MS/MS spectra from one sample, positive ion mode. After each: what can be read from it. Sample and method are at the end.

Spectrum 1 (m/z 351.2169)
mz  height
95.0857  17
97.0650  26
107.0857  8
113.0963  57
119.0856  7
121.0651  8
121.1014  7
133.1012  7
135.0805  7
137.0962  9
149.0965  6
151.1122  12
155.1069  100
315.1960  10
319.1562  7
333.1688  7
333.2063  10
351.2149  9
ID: The ion is C20H31O5+. Estimated probability 0.99. Retention 501 s.
Peaks:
- m/z 95.0857 C7H11+
- m/z 97.0650 C6H9O+
- m/z 107.0857 C8H11+
- m/z 113.0963 C7H13O+
- m/z 119.0856 C9H11+
- m/z 121.0651 C8H9O+
- m/z 135.0805 C9H11O+
- m/z 137.0962 C9H13O+
- m/z 149.0965 C10H13O+
- m/z 151.1122 C10H15O+
- m/z 155.1069 C9H15O2+
- m/z 315.1960 C20H27O3+ (loss of 2 H2O)
- m/z 333.2063 C20H29O4+ (loss of H2O)
- m/z 351.2149 C20H31O5+ precursor

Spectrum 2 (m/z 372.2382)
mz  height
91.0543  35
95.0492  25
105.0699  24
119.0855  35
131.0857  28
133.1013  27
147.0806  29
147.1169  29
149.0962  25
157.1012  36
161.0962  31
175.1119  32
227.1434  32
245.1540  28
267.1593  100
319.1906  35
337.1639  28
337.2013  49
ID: C19H34NO6+; most likely C19H30O6 as [M+NH4]+. No structure assigned. Estimated probability 0.98. Retention 424 s.
Peaks:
- m/z 91.0543 C7H7+
- m/z 95.0492 C6H7O+
- m/z 105.0699 C8H9+
- m/z 119.0855 C9H11+
- m/z 131.0857 C10H11+
- m/z 147.0806 C10H11O+
- m/z 147.1169 C11H15+
- m/z 149.0962 C10H13O+
- m/z 157.1012 C12H13+
- m/z 161.0962 C11H13O+
- m/z 175.1119 C12H15O+
- m/z 227.1434 C16H19O+
- m/z 245.1540 C16H21O2+
- m/z 267.1593 C15H23O4+
- m/z 319.1906 C19H27O4+ (loss of 2 H2O + NH3)
- m/z 337.2013 C19H29O5+ (loss of H2O + NH3)

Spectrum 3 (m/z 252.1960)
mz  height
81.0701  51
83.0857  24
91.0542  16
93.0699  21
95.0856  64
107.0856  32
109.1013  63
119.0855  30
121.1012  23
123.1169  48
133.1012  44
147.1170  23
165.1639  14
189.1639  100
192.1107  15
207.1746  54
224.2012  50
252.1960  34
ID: The ion is C15H26NO2+. Estimated probability 0.97. Retention 503 s.
Peaks:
- m/z 81.0701 C6H9+
- m/z 83.0857 C6H11+
- m/z 91.0542 C7H7+
- m/z 93.0699 C7H9+
- m/z 95.0856 C7H11+
- m/z 107.0856 C8H11+
- m/z 109.1013 C8H13+
- m/z 119.0855 C9H11+
- m/z 123.1169 C9H15+
- m/z 147.1170 C11H15+
- m/z 165.1639 C12H21+ (loss of C3H5NO2)
- m/z 189.1639 C14H21+ (loss of CH5NO2)
- m/z 207.1746 C14H23O+ (loss of CH3NO)
- m/z 224.2012 C14H26NO+ (loss of CO)
- m/z 252.1960 C15H26NO2+ precursor

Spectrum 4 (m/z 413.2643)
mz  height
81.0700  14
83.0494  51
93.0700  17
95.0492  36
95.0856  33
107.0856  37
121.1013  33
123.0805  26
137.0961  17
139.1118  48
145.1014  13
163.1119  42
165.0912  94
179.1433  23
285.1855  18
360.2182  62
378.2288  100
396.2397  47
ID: The ion is C21H37N2O6+. Estimated probability 0.97. Retention 485 s.
Peaks:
- m/z 81.0700 C6H9+
- m/z 83.0494 C5H7O+
- m/z 93.0700 C7H9+
- m/z 95.0492 C6H7O+
- m/z 95.0856 C7H11+
- m/z 107.0856 C8H11+
- m/z 123.0805 C8H11O+
- m/z 137.0961 C9H13O+
- m/z 139.1118 C9H15O+
- m/z 145.1014 C11H13+
- m/z 163.1119 C11H15O+
- m/z 165.0912 C10H13O2+
- m/z 179.1433 C12H19O+
- m/z 285.1855 C19H25O2+
- m/z 360.2182 C21H30NO4+ (loss of 2 H2O + NH3)
- m/z 378.2288 C21H32NO5+ (loss of H2O + NH3)

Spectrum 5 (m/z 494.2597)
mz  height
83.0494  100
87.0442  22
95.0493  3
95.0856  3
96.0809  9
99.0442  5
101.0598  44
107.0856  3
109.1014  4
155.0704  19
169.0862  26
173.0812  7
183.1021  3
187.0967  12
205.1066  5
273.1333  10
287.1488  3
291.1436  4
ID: C22H40NO11+; most likely C22H36O11 as [M+NH4]+. No structure assigned. Likely class: Carboxylic acids and derivatives. Estimated probability 0.98. Retention 497 s.
Peaks:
- m/z 83.0494 C5H7O+
- m/z 87.0442 C4H7O2+
- m/z 99.0442 C5H7O2+
- m/z 101.0598 C5H9O2+
- m/z 155.0704 C8H11O3+
- m/z 169.0862 C9H13O3+
- m/z 173.0812 C8H13O4+
- m/z 187.0967 C9H15O4+
- m/z 205.1066 C9H17O5+
- m/z 273.1333 C13H21O6+

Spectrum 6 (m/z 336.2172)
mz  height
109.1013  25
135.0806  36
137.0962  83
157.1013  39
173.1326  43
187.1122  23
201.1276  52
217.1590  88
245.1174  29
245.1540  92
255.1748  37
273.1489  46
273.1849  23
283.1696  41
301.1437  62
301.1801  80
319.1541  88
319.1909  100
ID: C19H30NO4+; most likely C19H26O4 as [M+NH4]+. No structure assigned. Estimated probability 0.98. Retention 464 s.
Peaks:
- m/z 109.1013 C8H13+
- m/z 135.0806 C9H11O+
- m/z 137.0962 C9H13O+
- m/z 157.1013 C12H13+
- m/z 173.1326 C13H17+
- m/z 187.1122 C13H15O+
- m/z 201.1276 C14H17O+
- m/z 217.1590 C15H21O+
- m/z 245.1540 C16H21O2+ (loss of C3H9NO2)
- m/z 255.1748 C18H23O+ (loss of CH7NO3)
- m/z 273.1489 C17H21O3+ (loss of C2H9NO)
- m/z 273.1849 C18H25O2+ (loss of CH5NO2)
- m/z 283.1696 C19H23O2+ (loss of 2 H2O + NH3)
- m/z 301.1801 C19H25O3+ (loss of H2O + NH3)
- m/z 319.1909 C19H27O4+ (loss of NH3)

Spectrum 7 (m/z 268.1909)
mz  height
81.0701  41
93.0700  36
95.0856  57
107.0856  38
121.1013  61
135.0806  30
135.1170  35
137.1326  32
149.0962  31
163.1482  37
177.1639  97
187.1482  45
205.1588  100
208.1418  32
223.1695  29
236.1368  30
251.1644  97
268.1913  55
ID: C15H26NO3+; most likely C15H22O3 as [M+NH4]+. No structure assigned. Estimated probability 0.92. Retention 458 s.
Peaks:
- m/z 81.0701 C6H9+
- m/z 93.0700 C7H9+
- m/z 95.0856 C7H11+
- m/z 107.0856 C8H11+
- m/z 135.0806 C9H11O+
- m/z 135.1170 C10H15+
- m/z 137.1326 C10H17+
- m/z 149.0962 C10H13O+
- m/z 163.1482 C12H19+
- m/z 177.1639 C13H21+ (loss of C2H5NO3)
- m/z 187.1482 C14H19+ (loss of CH7NO3)
- m/z 205.1588 C14H21O+ (loss of CH5NO2)
- m/z 223.1695 C14H23O2+ (loss of CH3NO)
- m/z 251.1644 C15H23O3+ (loss of NH3)
- m/z 268.1913 C15H26NO3+ precursor

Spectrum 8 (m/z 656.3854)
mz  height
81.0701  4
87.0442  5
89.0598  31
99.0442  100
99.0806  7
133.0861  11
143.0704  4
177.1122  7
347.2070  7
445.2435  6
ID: C30H58NO14+; most likely C30H54O14 as [M+NH4]+. No structure assigned. Likely class: Carboxylic acids and derivatives. Estimated probability 0.98. Retention 490 s.
Peaks:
- m/z 81.0701 C6H9+
- m/z 87.0442 C4H7O2+
- m/z 89.0598 C4H9O2+
- m/z 99.0442 C5H7O2+
- m/z 99.0806 C6H11O+
- m/z 177.1122 C8H17O4+
- m/z 347.2070 C17H31O7+

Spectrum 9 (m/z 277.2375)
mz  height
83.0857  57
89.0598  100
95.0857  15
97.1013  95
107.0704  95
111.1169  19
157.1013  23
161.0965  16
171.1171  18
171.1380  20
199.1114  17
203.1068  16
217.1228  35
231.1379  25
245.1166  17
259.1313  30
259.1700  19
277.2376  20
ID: C15H33O4+; most likely C15H32O4 as [M+H]+. No structure assigned. Estimated probability 0.99. Retention 472 s.
Peaks:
- m/z 83.0857 C6H11+
- m/z 95.0857 C7H11+
- m/z 97.1013 C7H13+
- m/z 107.0704 C4H11O3+
- m/z 111.1169 C8H15+
- m/z 277.2376 C15H33O4+ precursor
Chance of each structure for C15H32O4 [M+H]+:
- 1-[2-(2-hydroxyethoxy)ethoxy]undecan-2-ol, CCCCCCCCCC(O)COCCOCCO 0.09
- OCCCCCCCCCCCOCCOCCO (in silico) 0.05
- other 0.86

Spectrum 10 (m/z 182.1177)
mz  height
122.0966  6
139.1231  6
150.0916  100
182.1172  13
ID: C10H16NO2+; most likely C10H15NO2 as [M+H]+. No structure assigned. Likely class: Pyridines and derivatives. Estimated probability 0.93. Retention 415 s.
Peaks:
- m/z 122.0966 C8H12N+ (loss of C2H4O2)
- m/z 150.0916 C9H12NO+ (loss of CH4O)
- m/z 182.1172 C10H16NO2+ precursor

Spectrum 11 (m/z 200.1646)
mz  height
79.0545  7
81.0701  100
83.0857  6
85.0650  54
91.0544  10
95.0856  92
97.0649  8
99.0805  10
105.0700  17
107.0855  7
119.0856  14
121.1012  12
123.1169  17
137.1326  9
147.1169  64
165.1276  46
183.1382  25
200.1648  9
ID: The ion is C11H22NO2+. Estimated probability 0.96. Retention 452 s.
Peaks:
- m/z 79.0545 C6H7+
- m/z 81.0701 C6H9+
- m/z 83.0857 C6H11+
- m/z 85.0650 C5H9O+
- m/z 91.0544 C7H7+
- m/z 95.0856 C7H11+
- m/z 97.0649 C6H9O+
- m/z 99.0805 C6H11O+
- m/z 105.0700 C8H9+ (loss of C3H13NO2)
- m/z 107.0855 C8H11+ (loss of C3H11NO2)
- m/z 119.0856 C9H11+ (loss of C2H11NO2)
- m/z 123.1169 C9H15+ (loss of C2H7NO2)
- m/z 137.1326 C10H17+ (loss of CH5NO2)
- m/z 147.1169 C11H15+ (loss of 2 H2O + NH3)
- m/z 165.1276 C11H17O+ (loss of H2O + NH3)
- m/z 183.1382 C11H19O2+ (loss of NH3)
- m/z 200.1648 C11H22NO2+ precursor

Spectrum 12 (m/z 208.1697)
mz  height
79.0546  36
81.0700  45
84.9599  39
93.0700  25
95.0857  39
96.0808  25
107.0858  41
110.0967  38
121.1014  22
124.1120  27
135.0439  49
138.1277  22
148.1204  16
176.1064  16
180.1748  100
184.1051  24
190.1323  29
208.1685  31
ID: The ion is C13H22NO+. Estimated probability 0.99. Retention 434 s.
Peaks:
- m/z 79.0546 C6H7+
- m/z 81.0700 C6H9+
- m/z 93.0700 C7H9+
- m/z 95.0857 C7H11+
- m/z 96.0808 C6H10N+
- m/z 107.0858 C8H11+
- m/z 110.0967 C7H12N+ (loss of C6H10O)
- m/z 124.1120 C8H14N+ (loss of C5H8O)
- m/z 138.1277 C9H16N+ (loss of C4H6O)
- m/z 180.1748 C12H22N+ (loss of CO)
- m/z 208.1685 C13H22NO+ precursor
Chance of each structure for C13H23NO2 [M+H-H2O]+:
- 12-cyanododecanoic acid, N#CCCCCCCCCCCCC(=O)O 0.22
- other 0.78

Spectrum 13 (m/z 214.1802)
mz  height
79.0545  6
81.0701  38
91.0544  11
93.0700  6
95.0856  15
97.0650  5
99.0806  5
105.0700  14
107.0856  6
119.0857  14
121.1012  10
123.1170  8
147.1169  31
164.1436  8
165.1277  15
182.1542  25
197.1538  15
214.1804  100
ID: The ion is C12H24NO2+. Estimated probability 1.00. Retention 451 s.
Peaks:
- m/z 79.0545 C6H7+
- m/z 81.0701 C6H9+
- m/z 91.0544 C7H7+
- m/z 93.0700 C7H9+
- m/z 95.0856 C7H11+
- m/z 97.0650 C6H9O+
- m/z 99.0806 C6H11O+
- m/z 105.0700 C8H9+
- m/z 107.0856 C8H11+
- m/z 119.0857 C9H11+ (loss of C3H13NO2)
- m/z 123.1170 C9H15+ (loss of C3H9NO2)
- m/z 147.1169 C11H15+ (loss of CH9NO2)
- m/z 164.1436 C11H18N+ (loss of CH6O2)
- m/z 165.1277 C11H17O+ (loss of CH7NO)
- m/z 182.1542 C11H20NO+ (loss of CH4O)
- m/z 197.1538 C12H21O2+ (loss of NH3)
- m/z 214.1804 C12H24NO2+ precursor

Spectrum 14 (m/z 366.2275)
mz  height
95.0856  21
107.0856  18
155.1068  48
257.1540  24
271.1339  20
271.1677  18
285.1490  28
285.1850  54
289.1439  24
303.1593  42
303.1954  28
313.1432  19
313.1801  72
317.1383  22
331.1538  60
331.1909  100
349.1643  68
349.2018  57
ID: C20H32NO5+; most likely C20H28O5 as [M+NH4]+. No structure assigned. Estimated probability 0.97. Retention 470 s.
Peaks:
- m/z 95.0856 C7H11+
- m/z 107.0856 C8H11+
- m/z 155.1068 C9H15O2+
- m/z 257.1540 C17H21O2+
- m/z 271.1339 C17H19O3+ (loss of C3H13NO2)
- m/z 285.1490 C18H21O3+ (loss of C2H11NO2)
- m/z 285.1850 C19H25O2+ (loss of CH7NO3)
- m/z 289.1439 C17H21O4+ (loss of C3H11NO)
- m/z 303.1593 C18H23O4+ (loss of C2H9NO)
- m/z 303.1954 C19H27O3+ (loss of CH5NO2)
- m/z 313.1801 C20H25O3+ (loss of 2 H2O + NH3)
- m/z 331.1909 C20H27O4+ (loss of H2O + NH3)
- m/z 349.2018 C20H29O5+ (loss of NH3)

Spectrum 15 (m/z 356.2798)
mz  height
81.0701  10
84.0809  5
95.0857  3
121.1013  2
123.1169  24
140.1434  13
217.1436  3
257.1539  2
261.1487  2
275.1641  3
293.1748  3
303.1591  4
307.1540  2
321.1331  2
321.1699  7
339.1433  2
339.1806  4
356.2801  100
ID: C20H38NO4+; most likely C20H37NO4 as [M+H]+. No structure assigned. Likely class: Fatty Acyls. Estimated probability 0.97. Retention 428 s.
Peaks:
- m/z 81.0701 C6H9+
- m/z 84.0809 C5H10N+
- m/z 95.0857 C7H11+
- m/z 123.1169 C9H15+
- m/z 140.1434 C9H18N+
- m/z 217.1436 C11H21O4+
- m/z 356.2801 C20H38NO4+ precursor

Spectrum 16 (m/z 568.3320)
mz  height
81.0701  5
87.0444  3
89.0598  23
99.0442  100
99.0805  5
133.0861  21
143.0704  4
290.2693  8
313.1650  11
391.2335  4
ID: C26H50NO12+; most likely C26H46O12 as [M+NH4]+. No structure assigned. Likely class: Carboxylic acids and derivatives. Estimated probability 0.92. Retention 495 s.
Peaks:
- m/z 81.0701 C6H9+
- m/z 89.0598 C4H9O2+
- m/z 99.0442 C5H7O2+
- m/z 99.0805 C6H11O+
- m/z 143.0704 C7H11O3+
- m/z 290.2693 C16H36NO3+
- m/z 391.2335 C19H35O8+

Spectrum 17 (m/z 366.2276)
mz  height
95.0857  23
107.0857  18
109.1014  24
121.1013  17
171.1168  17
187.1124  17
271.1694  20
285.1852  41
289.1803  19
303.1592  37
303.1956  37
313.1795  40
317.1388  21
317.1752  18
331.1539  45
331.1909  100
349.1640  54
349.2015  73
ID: C20H32NO5+; most likely C20H28O5 as [M+NH4]+. No structure assigned. Estimated probability 0.97. Retention 496 s.
Peaks:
- m/z 95.0857 C7H11+
- m/z 107.0857 C8H11+
- m/z 109.1014 C8H13+
- m/z 171.1168 C13H15+
- m/z 187.1124 C13H15O+
- m/z 271.1694 C18H23O2+ (loss of C2H9NO3)
- m/z 285.1852 C19H25O2+ (loss of CH7NO3)
- m/z 289.1803 C18H25O3+ (loss of C2H7NO2)
- m/z 303.1592 C18H23O4+ (loss of C2H9NO)
- m/z 303.1956 C19H27O3+ (loss of CH5NO2)
- m/z 313.1795 C20H25O3+ (loss of 2 H2O + NH3)
- m/z 317.1752 C19H25O4+ (loss of CH7NO)
- m/z 331.1909 C20H27O4+ (loss of H2O + NH3)
- m/z 349.2015 C20H29O5+ (loss of NH3)

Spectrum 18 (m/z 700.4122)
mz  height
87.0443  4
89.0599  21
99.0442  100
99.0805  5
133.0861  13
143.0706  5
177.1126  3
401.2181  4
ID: C32H62NO15+; most likely C32H58O15 as [M+NH4]+. No structure assigned. Likely class: Carboxylic acids and derivatives. Estimated probability 0.99. Retention 494 s.
Peaks:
- m/z 87.0443 C4H7O2+
- m/z 89.0599 C4H9O2+
- m/z 99.0442 C5H7O2+
- m/z 99.0805 C6H11O+
- m/z 143.0706 C7H11O3+

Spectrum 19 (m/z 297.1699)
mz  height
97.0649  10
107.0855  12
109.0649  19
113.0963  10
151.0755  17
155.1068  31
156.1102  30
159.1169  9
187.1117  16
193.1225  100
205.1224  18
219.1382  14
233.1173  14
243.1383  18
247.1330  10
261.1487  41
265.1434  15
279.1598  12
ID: The ion is C16H25O5+. Estimated probability 1.00. Retention 484 s.
Peaks:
- m/z 97.0649 C6H9O+
- m/z 107.0855 C8H11+
- m/z 109.0649 C7H9O+
- m/z 113.0963 C7H13O+
- m/z 151.0755 C9H11O2+
- m/z 155.1068 C9H15O2+
- m/z 159.1169 C12H15+
- m/z 187.1117 C13H15O+
- m/z 193.1225 C12H17O2+
- m/z 205.1224 C13H17O2+ (loss of C3H8O3)
- m/z 219.1382 C14H19O2+ (loss of C2H6O3)
- m/z 233.1173 C14H17O3+ (loss of C2H8O2)
- m/z 243.1383 C16H19O2+ (loss of 3 H2O)
- m/z 247.1330 C15H19O3+ (loss of CH6O2)
- m/z 261.1487 C16H21O3+ (loss of 2 H2O)
- m/z 265.1434 C15H21O4+ (loss of CH4O)
- m/z 279.1598 C16H23O4+ (loss of H2O)

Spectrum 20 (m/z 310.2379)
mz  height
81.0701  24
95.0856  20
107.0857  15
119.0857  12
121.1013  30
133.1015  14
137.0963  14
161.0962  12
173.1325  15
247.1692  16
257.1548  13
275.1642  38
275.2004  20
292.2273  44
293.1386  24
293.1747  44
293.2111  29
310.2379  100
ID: The ion is C18H32NO3+. Estimated probability 1.00. Retention 476 s.
Peaks:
- m/z 81.0701 C6H9+
- m/z 95.0856 C7H11+
- m/z 107.0857 C8H11+
- m/z 119.0857 C9H11+
- m/z 137.0963 C9H13O+
- m/z 161.0962 C11H13O+
- m/z 247.1692 C16H23O2+ (loss of C2H9NO)
- m/z 275.2004 C18H27O2+ (loss of H2O + NH3)
- m/z 292.2273 C18H30NO2+ (loss of H2O)
- m/z 293.2111 C18H29O3+ (loss of NH3)
- m/z 310.2379 C18H32NO3+ precursor

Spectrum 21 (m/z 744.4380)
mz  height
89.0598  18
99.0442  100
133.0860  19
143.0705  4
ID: C34H66NO16+; most likely C34H62O16 as [M+NH4]+. No structure assigned. Estimated probability 0.99. Retention 502 s.
Peaks:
- m/z 89.0598 C4H9O2+
- m/z 99.0442 C5H7O2+
- m/z 143.0705 C7H11O3+

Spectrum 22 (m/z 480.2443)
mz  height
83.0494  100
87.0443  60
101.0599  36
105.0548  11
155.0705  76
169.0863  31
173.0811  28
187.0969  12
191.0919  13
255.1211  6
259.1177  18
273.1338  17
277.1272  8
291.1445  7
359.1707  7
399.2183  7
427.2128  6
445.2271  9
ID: C21H38NO11+; most likely C21H34O11 as [M+NH4]+. No structure assigned. Likely class: Carboxylic acids and derivatives. Estimated probability 0.99. Retention 463 s.
Peaks:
- m/z 83.0494 C5H7O+
- m/z 87.0443 C4H7O2+
- m/z 101.0599 C5H9O2+
- m/z 105.0548 C4H9O3+
- m/z 155.0705 C8H11O3+
- m/z 169.0863 C9H13O3+
- m/z 173.0811 C8H13O4+
- m/z 187.0969 C9H15O4+
- m/z 191.0919 C8H15O5+
- m/z 259.1177 C12H19O6+
- m/z 273.1338 C13H21O6+
- m/z 291.1445 C13H23O7+
- m/z 359.1707 C17H27O8+

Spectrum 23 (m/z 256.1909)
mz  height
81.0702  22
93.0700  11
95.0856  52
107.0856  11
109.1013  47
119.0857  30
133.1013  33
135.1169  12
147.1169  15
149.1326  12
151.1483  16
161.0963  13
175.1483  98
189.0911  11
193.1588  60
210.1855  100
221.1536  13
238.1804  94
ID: C14H26NO3+; most likely C14H25NO3 as [M+H]+. No structure assigned. Estimated probability 0.90. Retention 461 s.
Peaks:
- m/z 81.0702 C6H9+
- m/z 93.0700 C7H9+
- m/z 95.0856 C7H11+
- m/z 107.0856 C8H11+
- m/z 109.1013 C8H13+
- m/z 119.0857 C9H11+
- m/z 135.1169 C10H15+
- m/z 147.1169 C11H15+
- m/z 149.1326 C11H17+
- m/z 151.1483 C11H19+
- m/z 161.0963 C11H13O+ (loss of C3H13NO2)
- m/z 175.1483 C13H19+ (loss of CH7NO3)
- m/z 193.1588 C13H21O+ (loss of CH5NO2)
- m/z 210.1855 C13H24NO+ (loss of CH2O2)
- m/z 221.1536 C14H21O2+ (loss of H2O + NH3)
- m/z 238.1804 C14H24NO2+ (loss of H2O)

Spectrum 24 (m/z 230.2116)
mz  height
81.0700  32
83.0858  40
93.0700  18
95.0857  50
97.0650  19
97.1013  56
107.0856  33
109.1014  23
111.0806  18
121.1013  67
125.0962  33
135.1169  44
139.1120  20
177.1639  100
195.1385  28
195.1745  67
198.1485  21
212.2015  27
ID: The ion is C13H28NO2+. Likely class: Fatty Acyls. Estimated probability 0.99. Retention 445 s.
Peaks:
- m/z 81.0700 C6H9+
- m/z 83.0858 C6H11+
- m/z 93.0700 C7H9+
- m/z 95.0857 C7H11+
- m/z 97.0650 C6H9O+
- m/z 97.1013 C7H13+
- m/z 107.0856 C8H11+
- m/z 109.1014 C8H13+
- m/z 111.0806 C7H11O+
- m/z 125.0962 C8H13O+
- m/z 135.1169 C10H15+ (loss of C3H13NO2)
- m/z 177.1639 C13H21+ (loss of 2 H2O + NH3)
- m/z 195.1745 C13H23O+ (loss of H2O + NH3)
- m/z 212.2015 C13H26NO+ (loss of H2O)

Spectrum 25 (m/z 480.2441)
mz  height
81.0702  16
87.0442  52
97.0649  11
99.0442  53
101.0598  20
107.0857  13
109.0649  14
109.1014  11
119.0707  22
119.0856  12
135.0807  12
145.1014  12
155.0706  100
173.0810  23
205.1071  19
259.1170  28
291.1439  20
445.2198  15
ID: C21H38NO11+; most likely C21H34O11 as [M+NH4]+. No structure assigned. Estimated probability 0.94. Retention 506 s.
Peaks:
- m/z 81.0702 C6H9+
- m/z 87.0442 C4H7O2+
- m/z 97.0649 C6H9O+
- m/z 99.0442 C5H7O2+
- m/z 101.0598 C5H9O2+
- m/z 107.0857 C8H11+
- m/z 109.0649 C7H9O+
- m/z 109.1014 C8H13+
- m/z 119.0707 C5H11O3+
- m/z 119.0856 C9H11+
- m/z 135.0807 C9H11O+
- m/z 145.1014 C11H13+
- m/z 155.0706 C8H11O3+
- m/z 173.0810 C8H13O4+
- m/z 205.1071 C9H17O5+
- m/z 259.1170 C12H19O6+
- m/z 291.1439 C13H23O7+

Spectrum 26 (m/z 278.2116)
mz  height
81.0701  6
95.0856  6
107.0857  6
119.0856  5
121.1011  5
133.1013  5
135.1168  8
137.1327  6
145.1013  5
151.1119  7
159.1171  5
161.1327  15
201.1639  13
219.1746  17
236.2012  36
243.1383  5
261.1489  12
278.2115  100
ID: C17H28NO2+; most likely C17H27NO2 as [M+H]+. No structure assigned. Estimated probability 0.90. Retention 474 s.
Peaks:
- m/z 81.0701 C6H9+
- m/z 95.0856 C7H11+
- m/z 107.0857 C8H11+
- m/z 119.0856 C9H11+
- m/z 135.1168 C10H15+
- m/z 137.1327 C10H17+
- m/z 145.1013 C11H13+
- m/z 151.1119 C10H15O+
- m/z 159.1171 C12H15+
- m/z 161.1327 C12H17+
- m/z 201.1639 C15H21+ (loss of C2H7NO2)
- m/z 219.1746 C15H23O+ (loss of C2H5NO)
- m/z 236.2012 C15H26NO+ (loss of C2H2O)
- m/z 278.2115 C17H28NO2+ precursor

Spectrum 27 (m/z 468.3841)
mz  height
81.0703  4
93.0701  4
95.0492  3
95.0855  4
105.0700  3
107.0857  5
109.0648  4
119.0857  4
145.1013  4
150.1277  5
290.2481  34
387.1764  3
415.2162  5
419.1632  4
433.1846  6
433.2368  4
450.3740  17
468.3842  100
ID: Best ion formula, uncertain: C31H50NO2+. Estimated probability 0.75. Retention 447 s.
Peaks:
- m/z 81.0703 C6H9+
- m/z 93.0701 C7H9+
- m/z 95.0492 C6H7O+
- m/z 95.0855 C7H11+
- m/z 105.0700 C8H9+
- m/z 107.0857 C8H11+
- m/z 109.0648 C7H9O+
- m/z 119.0857 C9H11+
- m/z 145.1013 C11H13+
- m/z 150.1277 C10H16N+
- m/z 290.2481 C19H32NO+
- m/z 450.3740 C31H48NO+ (loss of H2O)
- m/z 468.3842 C31H50NO2+ precursor

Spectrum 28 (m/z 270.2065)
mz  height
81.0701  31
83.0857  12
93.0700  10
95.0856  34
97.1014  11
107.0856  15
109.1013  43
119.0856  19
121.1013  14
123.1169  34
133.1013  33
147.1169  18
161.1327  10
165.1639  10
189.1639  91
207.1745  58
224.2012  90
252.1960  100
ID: The ion is C15H28NO3+. Estimated probability 1.00. Retention 502 s.
Peaks:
- m/z 81.0701 C6H9+
- m/z 83.0857 C6H11+
- m/z 93.0700 C7H9+
- m/z 95.0856 C7H11+
- m/z 97.1014 C7H13+
- m/z 107.0856 C8H11+
- m/z 109.1013 C8H13+
- m/z 119.0856 C9H11+
- m/z 123.1169 C9H15+
- m/z 147.1169 C11H15+
- m/z 161.1327 C12H17+
- m/z 165.1639 C12H21+
- m/z 189.1639 C14H21+ (loss of CH7NO3)
- m/z 207.1745 C14H23O+ (loss of CH5NO2)
- m/z 224.2012 C14H26NO+ (loss of CH2O2)
- m/z 252.1960 C15H26NO2+ (loss of H2O)

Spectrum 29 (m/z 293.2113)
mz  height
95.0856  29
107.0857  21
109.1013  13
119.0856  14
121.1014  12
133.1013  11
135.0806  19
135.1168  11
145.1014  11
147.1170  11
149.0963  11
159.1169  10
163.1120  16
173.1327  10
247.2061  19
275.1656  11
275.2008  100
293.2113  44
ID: The ion is C18H29O3+. Estimated probability 1.00. Retention 477 s.
Peaks:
- m/z 95.0856 C7H11+
- m/z 107.0857 C8H11+
- m/z 109.1013 C8H13+
- m/z 119.0856 C9H11+
- m/z 135.0806 C9H11O+
- m/z 135.1168 C10H15+
- m/z 145.1014 C11H13+
- m/z 147.1170 C11H15+
- m/z 149.0963 C10H13O+
- m/z 159.1169 C12H15+
- m/z 163.1120 C11H15O+
- m/z 173.1327 C13H17+
- m/z 247.2061 C17H27O+ (loss of CH2O2)
- m/z 275.2008 C18H27O2+ (loss of H2O)
- m/z 293.2113 C18H29O3+ precursor

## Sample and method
Source given for the study: Ocean Environmental Samples
Instrument: Q Exactive
Sample: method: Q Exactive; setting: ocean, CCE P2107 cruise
Title: 220420 CCEP2107JA EnvMetabOrbi
Keywords: Ocean
MassIVE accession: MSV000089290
